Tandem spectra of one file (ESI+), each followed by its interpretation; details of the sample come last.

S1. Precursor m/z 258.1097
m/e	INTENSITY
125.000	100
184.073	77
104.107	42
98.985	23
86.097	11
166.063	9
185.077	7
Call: C8H20NO6P, seen as [M+H]+. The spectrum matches Glycero-3-phosphocholine, O=P([O-])(OCC[N+](C)(C)C)OCC(O)CO (MSI level 2). Belongs to Lipids and lipid-like molecules / Glycerophospholipids. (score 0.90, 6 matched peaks). Retention 17 s.
Annotated peaks: 184.073: C5H15NO4P+ phosphocholine head group; 166.063: C5H13NO3P+ (*P(=O)([O-])OCC[N+](C)(C)C); 125.000: C2H6O4P+; 104.107: C5H14NO+ choline; 98.985: H4O4P+; 86.097: C5H12N+

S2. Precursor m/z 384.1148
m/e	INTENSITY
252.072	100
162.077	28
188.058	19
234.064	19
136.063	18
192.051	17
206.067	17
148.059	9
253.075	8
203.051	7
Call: C14H17N5O8, [M+H]+: S-N6-succinyladenosine or an isomer (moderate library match). O=C(O)CC(Nc1ncnc2c1ncn2C1OC(CO)C(O)C1O)C(=O)O. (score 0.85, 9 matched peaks). Retention 38 s.
Annotated peaks: 252.072: C9H10N5O4+; 234.064: C11H10N2O4+•; 206.067: C8H8N5O2+; 188.058: C10H8N2O2+•; 136.063: C7H8N2O+•

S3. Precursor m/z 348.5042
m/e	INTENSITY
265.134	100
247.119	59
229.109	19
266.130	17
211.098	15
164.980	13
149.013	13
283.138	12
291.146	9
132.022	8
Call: Unassigned. Retention 338 s.

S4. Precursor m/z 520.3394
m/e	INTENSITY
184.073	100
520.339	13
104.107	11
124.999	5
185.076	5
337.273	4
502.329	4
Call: Lipid: LPC 18:2 (C26H50NO7P, [M+H]+). Retention 379 s.
Annotated peaks: 520.339: precursor; 502.329: C26H49NO6P+ (loss of H2O); 337.273: C21H37O3+; 184.073: C5H15NO4P+; 124.999: C2H6O4P+; 104.107: C5H14NO+

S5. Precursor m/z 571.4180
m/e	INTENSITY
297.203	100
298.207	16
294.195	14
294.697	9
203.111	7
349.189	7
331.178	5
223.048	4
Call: The ion is C30H60NaO8+. Retention 387 s.
Annotated peaks: 297.203: C15H30NaO4+

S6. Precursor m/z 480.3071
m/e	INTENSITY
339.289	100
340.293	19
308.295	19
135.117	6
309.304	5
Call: Level 3: LPE 18:1 | C23H46NO7P | [M+H]+. Retention 398 s.
Annotated peaks: 339.289: C21H39O3+; 308.295: C20H38NO+; 135.117: C10H15+

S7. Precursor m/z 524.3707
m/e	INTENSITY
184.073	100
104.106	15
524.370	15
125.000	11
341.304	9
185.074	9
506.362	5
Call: Level 3: LPC 18:0 | C26H54NO7P | [M+H]+. Retention 430 s.
Annotated peaks: 524.370: precursor; 506.362: C26H53NO6P+ (loss of H2O); 341.304: C21H41O3+; 184.073: C5H15NO4P+; 125.000: C2H6O4P+

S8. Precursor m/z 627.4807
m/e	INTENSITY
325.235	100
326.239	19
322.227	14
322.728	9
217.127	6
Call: The ion is C34H68NaO8+. Class: Glycerolipids. Retention 433 s.
Annotated peaks: 325.235: C17H34NaO4+

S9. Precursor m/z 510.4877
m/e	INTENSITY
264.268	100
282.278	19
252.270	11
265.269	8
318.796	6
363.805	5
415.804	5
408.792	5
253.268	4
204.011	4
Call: Level 3: Cer 18:1;O2/14:0 | C32H63NO3 | [M+H]+. Retention 613 s.
Annotated peaks: 282.278: C18H36NO+; 264.268: C18H34N+

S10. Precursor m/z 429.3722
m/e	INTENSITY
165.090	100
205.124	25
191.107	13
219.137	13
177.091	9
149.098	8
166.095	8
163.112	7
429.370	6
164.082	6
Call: The ion is C29H49O2+. Retention 630 s.
Annotated peaks: 429.370: precursor; 219.137: C14H19O2+; 191.107: C12H15O2+; 177.091: C11H13O2+; 165.090: C10H13O2+; 163.112: C11H15O+
Candidates for C29H48O2 [M+H]+, with the chance of each: Cc1c(C)c2c(c(C)c1O)CCC(C)(C=CCC(C)CCCC(C)CCCC(C)C)O2 (0.26); something else (0.74)

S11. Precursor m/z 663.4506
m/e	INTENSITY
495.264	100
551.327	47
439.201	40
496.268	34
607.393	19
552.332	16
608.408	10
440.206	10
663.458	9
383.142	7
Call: Neutral formula C42H63O4P ([M+H]+); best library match Tris(2,4-di-tert-butylphenyl)phosphate, SMILES CC(C)(C)c1ccc(OP(=O)(Oc2ccc(C(C)(C)C)cc2C(C)(C)C)Oc2ccc(C(C)(C)C)cc2C(C)(C)C)c(C(C)(C)C)c1. (Organic acids and derivatives / Organic phosphoric acids and derivatives). Retention 669 s.
Annotated peaks: 663.458: precursor; 551.327: C34H48O4P+; 495.264: C30H40O4P+; 439.201: C26H32O4P+; 383.142: C22H24O4P+

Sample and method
Sample origin: Homo sapiens
MS platform: maXis
Material: breast milk
Method: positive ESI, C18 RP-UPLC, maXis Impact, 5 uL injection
Extract: methanol-water (4:1)
Clinical group: healthy
